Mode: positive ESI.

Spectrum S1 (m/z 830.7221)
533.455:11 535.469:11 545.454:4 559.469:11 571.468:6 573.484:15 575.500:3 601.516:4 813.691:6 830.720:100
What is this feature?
The ion is C52H96NO6+. Likely class: Glycerolipids. Estimated probability 0.99. Observed at 9.9 min.
Peak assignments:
m/z 533.455 C34H61O4+
m/z 535.469 C34H63O4+
m/z 545.454 C35H61O4+
m/z 559.469 C36H63O4+
m/z 573.484 C37H65O4+
m/z 575.500 C37H67O4+
m/z 601.516 C39H69O4+
m/z 830.720 C52H96NO6+ precursor

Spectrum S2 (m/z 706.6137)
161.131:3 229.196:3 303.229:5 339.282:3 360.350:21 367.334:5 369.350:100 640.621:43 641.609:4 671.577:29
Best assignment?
The ion is C47H80NO3+. Estimated probability 0.99. Observed at 9.3 min.
Peak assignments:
m/z 360.350 C21H46NO3+
m/z 367.334 C27H43+
m/z 369.350 C27H45+
m/z 671.577 C47H75O2+

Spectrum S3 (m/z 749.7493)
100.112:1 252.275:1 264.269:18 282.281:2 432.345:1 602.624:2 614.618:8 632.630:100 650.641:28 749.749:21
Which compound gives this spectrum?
[M+NH4]+ of Cer 48:2;O2, C48H93NO3. Estimated probability 0.91. Observed at 9.0 min.
Peak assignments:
m/z 264.269 C18H34N+
m/z 632.630 C42H82NO2+
m/z 650.641 C42H84NO3+
m/z 749.749 C48H97N2O3+ precursor

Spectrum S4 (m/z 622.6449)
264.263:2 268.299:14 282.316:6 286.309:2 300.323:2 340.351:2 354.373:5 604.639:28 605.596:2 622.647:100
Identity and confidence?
Ion C41H84NO2+, likely [M+H]+ of C41H83NO2; structure open. Estimated probability 0.97. Observed at 9.1 min.
Peak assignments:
m/z 268.299 C18H38N+
m/z 282.316 C19H40N+
m/z 286.309 C18H40NO+
m/z 354.373 C23H48NO+
m/z 604.639 C41H82NO+
m/z 622.647 C41H84NO2+ precursor
Structure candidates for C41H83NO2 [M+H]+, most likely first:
0.11 CCCCCCCCCCCCCCCCCCCCCCC(=O)NC(C)C(O)CCCCCCCCCCCCCCC (in silico)
0.89 other

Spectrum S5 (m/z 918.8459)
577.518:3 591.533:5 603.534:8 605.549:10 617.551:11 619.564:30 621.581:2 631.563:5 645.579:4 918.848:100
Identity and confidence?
Lipid: TG 55:2 (C58H108O6, [M+NH4]+). Only the total of carbons and double bonds is known. Observed at 11.0 min.
Peak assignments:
m/z 577.518 C37H69O4+
m/z 591.533 C38H71O4+
m/z 603.534 C39H71O4+
m/z 605.549 C39H73O4+
m/z 617.551 C40H73O4+
m/z 619.564 C40H75O4+
m/z 621.581 C40H77O4+
m/z 631.563 C41H75O4+
m/z 645.579 C42H77O4+
m/z 918.848 C58H112NO6+ precursor

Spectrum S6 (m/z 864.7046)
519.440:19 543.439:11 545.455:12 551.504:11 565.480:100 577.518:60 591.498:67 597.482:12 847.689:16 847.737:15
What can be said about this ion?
Tentative composition C55H94NO6+. Observed at 9.6 min.
Peak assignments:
m/z 519.440 C33H59O4+
m/z 543.439 C35H59O4+
m/z 545.455 C35H61O4+
m/z 551.504 C35H67O4+
m/z 565.480 C35H65O5+
m/z 577.518 C37H69O4+
m/z 591.498 C37H67O5+
m/z 847.689 C55H91O6+

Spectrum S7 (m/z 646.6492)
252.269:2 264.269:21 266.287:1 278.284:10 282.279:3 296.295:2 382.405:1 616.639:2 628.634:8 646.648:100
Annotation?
The ion is C43H84NO2+. Estimated probability 0.99. Observed at 9.1 min.
Peak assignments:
m/z 252.269 C17H34N+
m/z 264.269 C18H34N+
m/z 266.287 C18H36N+
m/z 278.284 C19H36N+
m/z 282.279 C18H36NO+
m/z 296.295 C19H38NO+
m/z 382.405 C25H52NO+
m/z 616.639 C42H82NO+
m/z 646.648 C43H84NO2+ precursor

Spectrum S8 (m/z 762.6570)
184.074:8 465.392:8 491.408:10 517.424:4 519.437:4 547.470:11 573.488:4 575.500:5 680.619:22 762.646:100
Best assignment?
Level 4: C47H88NO6+. Observed at 9.4 min.
Peak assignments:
m/z 184.074 C9H12O4+•
m/z 465.392 C29H53O4+
m/z 491.408 C31H55O4+
m/z 517.424 C33H57O4+
m/z 547.470 C35H63O4+
m/z 573.488 C37H65O4+
m/z 575.500 C37H67O4+
m/z 680.619 C42H82NO5+

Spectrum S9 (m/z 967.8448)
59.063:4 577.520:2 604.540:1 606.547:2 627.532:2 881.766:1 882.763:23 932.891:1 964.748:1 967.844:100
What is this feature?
The ion is C61H111N2O6+. This ion alone may not settle the call. Estimated probability 0.95. Observed at 10.6 min.
Peak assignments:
m/z 606.547 C38H72NO4+
m/z 882.763 C56H100NO6+
m/z 967.844 C61H111N2O6+ precursor

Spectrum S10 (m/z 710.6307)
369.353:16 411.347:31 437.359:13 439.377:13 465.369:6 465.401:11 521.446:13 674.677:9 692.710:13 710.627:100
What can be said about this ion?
The ion is C43H84NO6+. Estimated probability 0.90. Observed at 9.3 min.
Peak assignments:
m/z 369.353 C27H45+
m/z 411.347 C25H47O4+
m/z 439.377 C27H51O4+
m/z 521.446 C32H59NO4+•
m/z 710.627 C43H84NO6+ precursor

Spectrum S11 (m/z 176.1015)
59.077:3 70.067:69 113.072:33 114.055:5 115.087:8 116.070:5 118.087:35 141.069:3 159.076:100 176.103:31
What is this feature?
Ion C6H14N3O3+, likely [M+H]+ of C6H13N3O3; structure open. Estimated probability 0.89. Observed at 17.9 min.
Peak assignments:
m/z 113.072 C5H9N2O+
m/z 114.055 C5H8NO2+
m/z 115.087 C5H11N2O+
m/z 116.070 C5H10NO2+
m/z 118.087 C5H12NO2+
m/z 159.076 C6H11N2O3+
m/z 176.103 C6H14N3O3+ precursor
Structure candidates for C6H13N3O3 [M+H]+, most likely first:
0.11 Citrulline, NC(=O)NCCCC(N)C(=O)O
0.05 (4,5-diamino-5-oxopentyl)carbamic acid, NC(=O)C(N)CCCNC(=O)O
0.84 other

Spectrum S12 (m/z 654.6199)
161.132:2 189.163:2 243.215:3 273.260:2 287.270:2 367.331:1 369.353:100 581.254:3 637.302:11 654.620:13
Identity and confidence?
cholesteryl ester; CE 17:1; C44H76O2; [M+NH4]+. Observed at 10.9 min.
Peak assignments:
m/z 369.353 C27H45+
m/z 654.620 C44H80NO2+ precursor

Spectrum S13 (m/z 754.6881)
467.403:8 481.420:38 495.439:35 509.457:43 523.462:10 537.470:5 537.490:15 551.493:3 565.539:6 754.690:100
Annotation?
The ion is C46H92NO6+. Estimated probability 1.00. Observed at 9.9 min.
Peak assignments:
m/z 495.439 C31H59O4+
m/z 509.457 C32H61O4+
m/z 537.490 C34H65O4+
m/z 754.690 C46H92NO6+ precursor

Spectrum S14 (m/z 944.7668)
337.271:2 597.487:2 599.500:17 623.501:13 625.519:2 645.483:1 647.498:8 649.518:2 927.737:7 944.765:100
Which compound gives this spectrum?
The ion is C61H102NO6+. Estimated probability 1.00. Observed at 10.0 min.
Peak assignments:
m/z 597.487 C39H65O4+
m/z 599.500 C39H67O4+
m/z 623.501 C41H67O4+
m/z 625.519 C41H69O4+
m/z 649.518 C43H69O4+
m/z 944.765 C61H102NO6+ precursor

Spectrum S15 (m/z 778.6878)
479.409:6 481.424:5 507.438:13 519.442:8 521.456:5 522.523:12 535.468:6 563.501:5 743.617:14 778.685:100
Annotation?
The ion is best explained as C48H92NO6+. Observed at 9.8 min.
Peak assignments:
m/z 479.409 C30H55O4+
m/z 481.424 C30H57O4+
m/z 507.438 C32H59O4+
m/z 519.442 C33H59O4+
m/z 521.456 C33H61O4+
m/z 522.523 C34H68NO2+
m/z 563.501 C36H67O4+
m/z 778.685 C48H92NO6+ precursor

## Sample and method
Species: Homo sapiens
Sample: method: positive mode; clinical group: stopped therapy within 6 months due to arthralgia; material: serum; time: baseline; treatment: before aromatase inhibitor therapy
Title: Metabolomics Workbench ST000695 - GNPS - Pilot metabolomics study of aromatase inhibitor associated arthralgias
Keywords: Metabolomics Workbench, ST000695, MS analysis
Accession: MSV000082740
